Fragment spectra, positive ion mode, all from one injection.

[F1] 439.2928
    70.072 : 19
    86.102 : 14
    98.065 : 9
    126.060 : 10
    183.152 : 30
    184.155 : 4
    195.116 : 5 <C15H15+>
    211.148 : 22 <C16H19+>
    212.151 : 3
    229.158 : 100
    230.161 : 12
    326.210 : 80
    327.213 : 13
    439.290 : 3 <C22H39N4O5+ (precursor)>
-> Ion C22H39N4O5+, likely [M+H]+ of C22H38N4O5; structure open. Likely class: Polypeptides. Retention time: 3.3 min.
Candidates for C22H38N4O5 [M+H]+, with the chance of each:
  0.09 CC(C)CC(N)C(=O)N1CCCC1C(=O)N1CCCC1C(=O)NC(CC(C)C)C(=O)O
  0.07 CCC(C)C(N)C(=O)N1CCCC1C(=O)N1CCCC1C(=O)NC(CC(C)C)C(=O)O (in silico)
  0.04 CCC(C)C(NC(=O)C1CCCN1C(=O)C1CCCN1C(=O)C(N)CC(C)C)C(=O)O (in silico)
  0.04 CCC(C)C(N)C(=O)N1CCCC1C(=O)N1CCCC1C(=O)NC(C(=O)O)C(C)CC (in silico)
  0.76 something else

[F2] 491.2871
    70.071 : 19
    120.085 : 9
    136.080 : 35
    183.153 : 12
    217.138 : 8
    227.105 : 10
    229.123 : 7 <C15H17O2+>
    229.158 : 100 <C16H21O+>
    230.159 : 11
    233.131 : 7 <C18H17+>
    235.147 : 13 <C18H19+>
    245.132 : 10 <C19H17+>
    263.143 : 11 <C19H19O+>
    344.180 : 9 <C15H26N3O6+ (loss of C10H13N)>
-> Ion C25H39N4O6+, likely [M+H]+ of C25H38N4O6; structure open. Retention time: 3.3 min.
Candidates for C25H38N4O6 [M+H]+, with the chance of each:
  0.13 tyrosyl-l-valyl-l-prolyl-l-leucine, CC(C)CC(NC(=O)C1CCCN1C(=O)C(NC(=O)C(N)Cc1ccc(O)cc1)C(C)C)C(=O)O
  0.06 CCC(C)C(NC(=O)C1CCCN1C(=O)C(NC(=O)C(N)Cc1ccc(O)cc1)C(C)C)C(=O)O (in silico)
  0.81 something else

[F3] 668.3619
    70.071 : 6
    167.086 : 6 <C13H11+>
    184.112 : 13 <C13H14N+>
    195.080 : 7 <C14H11O+>
    201.127 : 12 <C14H17O+>
    212.106 : 57 <C14H14NO+>
    213.108 : 7
    229.158 : 100 <C16H21O+>
    230.161 : 13
    309.150 : 7
    326.173 : 7
    343.200 : 9
    440.252 : 48
    441.255 : 13
-> Ion C30H50N7O10+, likely [M+H]+ of C30H49N7O10; structure open. Likely class: Peptidomimetics. Retention time: 3.3 min.

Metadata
Source: Staphylococcus aureus
Mass spectrometer: maXis
Study design: Untargeted metabolomics of Staphylococcus aureus grown in cation-adjusted Mueller-Hinton broth (CA-MHB) as part of an antimicrobial resistance metabolomics project.
Preparation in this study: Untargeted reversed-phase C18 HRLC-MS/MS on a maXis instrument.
Medium: CA-MHB
Method: RP-C18 untargeted HRLC-MS/MS, maXis
Project: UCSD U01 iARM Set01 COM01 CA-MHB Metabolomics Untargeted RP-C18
